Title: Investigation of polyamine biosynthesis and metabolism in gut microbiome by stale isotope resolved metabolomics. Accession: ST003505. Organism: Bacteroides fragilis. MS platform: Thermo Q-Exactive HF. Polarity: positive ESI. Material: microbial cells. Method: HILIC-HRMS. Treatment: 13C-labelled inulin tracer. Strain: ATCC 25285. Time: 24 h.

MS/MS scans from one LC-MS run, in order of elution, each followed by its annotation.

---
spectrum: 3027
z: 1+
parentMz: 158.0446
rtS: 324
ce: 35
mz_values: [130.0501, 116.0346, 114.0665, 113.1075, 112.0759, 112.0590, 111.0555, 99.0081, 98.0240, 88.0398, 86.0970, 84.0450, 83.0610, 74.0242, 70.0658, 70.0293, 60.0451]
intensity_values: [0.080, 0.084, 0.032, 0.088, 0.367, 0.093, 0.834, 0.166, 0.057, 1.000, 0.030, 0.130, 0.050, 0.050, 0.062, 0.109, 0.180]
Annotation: Composition C6H8NO4+; not identified further. Class: Carboxylic acids and derivatives. (p = 0.99).
Assigned peaks: 130.0501 = C5H8NO3+ (loss of CO) | 116.0346 = C4H6NO3+ (loss of C2H2O) | 99.0081 = C4H3O3+ (loss of C2H5NO) | 98.0240 = C4H4NO2+ (loss of C2H4O2) | 88.0398 = C3H6NO2+ (loss of C3H2O2) | 84.0450 = C4H6NO+ (loss of C2H2O3) | 74.0242 = C2H4NO2+ (loss of C4H4O2) | 70.0658 = C4H8N+ (loss of C2O4) | 70.0293 = C3H4NO+ (loss of C3H4O3) | 60.0451 = C2H6NO+ (loss of C4H2O3)

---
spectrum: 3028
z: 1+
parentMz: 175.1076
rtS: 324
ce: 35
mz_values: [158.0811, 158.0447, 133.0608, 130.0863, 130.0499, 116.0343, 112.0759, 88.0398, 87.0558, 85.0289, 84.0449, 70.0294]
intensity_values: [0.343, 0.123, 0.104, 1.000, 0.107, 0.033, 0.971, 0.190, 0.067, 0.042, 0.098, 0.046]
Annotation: C7H15N2O3+; most likely C7H14N2O3 as [M+H]+. No structure assigned. Class: Carboxylic acids and derivatives. (p = 0.94).
Assigned peaks: 158.0811 = C7H12NO3+ (loss of NH3) | 133.0608 = C4H9N2O3+ (loss of C3H6) | 130.0863 = C6H12NO2+ (loss of CH3NO) | 130.0499 = C5H8NO3+ (loss of C2H7N) | 112.0759 = C6H10NO+ (loss of CH5NO2) | 88.0398 = C3H6NO2+ (loss of C4H9NO) | 87.0558 = C3H7N2O+ (loss of C4H8O2) | 85.0289 = C4H5O2+ (loss of C3H10N2O) | 84.0449 = C4H6NO+ (loss of C3H9NO2) | 70.0294 = C3H4NO+
Chance of each structure for C7H14N2O3 [M+H]+: 19% 4-amino-4-oxo-2-(propylamino)butanoic acid, CCCNC(CC(N)=O)C(=O)O | 81% other

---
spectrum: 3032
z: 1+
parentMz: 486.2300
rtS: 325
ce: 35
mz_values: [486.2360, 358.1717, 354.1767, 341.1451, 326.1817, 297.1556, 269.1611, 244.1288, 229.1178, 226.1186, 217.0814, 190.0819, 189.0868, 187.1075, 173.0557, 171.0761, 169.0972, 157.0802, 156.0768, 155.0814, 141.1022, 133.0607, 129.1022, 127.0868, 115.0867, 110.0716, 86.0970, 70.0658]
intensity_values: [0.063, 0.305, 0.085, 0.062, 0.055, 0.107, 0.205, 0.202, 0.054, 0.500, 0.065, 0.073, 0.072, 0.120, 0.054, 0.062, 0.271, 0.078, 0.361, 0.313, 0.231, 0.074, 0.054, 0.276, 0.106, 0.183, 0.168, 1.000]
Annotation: C19H32N7O8+; most likely C19H31N7O8 as [M+H]+. No structure assigned. Class: Polypeptides. (p = 0.96).
Assigned peaks: 486.2360 = C19H32N7O8+ precursor | 358.1717 = C14H24N5O6+ | 326.1817 = C13H28NO8+ | 226.1186 = C10H16N3O3+ | 190.0819 = C6H12N3O4+ | 189.0868 = C7H13N2O4+ | 187.1075 = C8H15N2O3+ | 173.0557 = C6H9N2O4+ | 171.0761 = C7H11N2O3+ | 169.0972 = C8H13N2O2+ | 156.0768 = C6H10N3O2+ | 155.0814 = C7H11N2O2+ | 141.1022 = C7H13N2O+ | 133.0607 = C4H9N2O3+ | 129.1022 = C6H13N2O+ | 127.0868 = C6H11N2O+ | 115.0867 = C5H11N2O+ | 110.0716 = C5H8N3+ | 86.0970 = C5H12N+ | 70.0658 = C4H8N+
Chance of each structure for C19H31N7O8 [M+H]+: 11% CC(N)C(=O)NCC(=O)N1CCCC1C(=O)NC(C)C(=O)NCC(=O)NC(CC(N)=O)C(=O)O (in silico) | 89% other
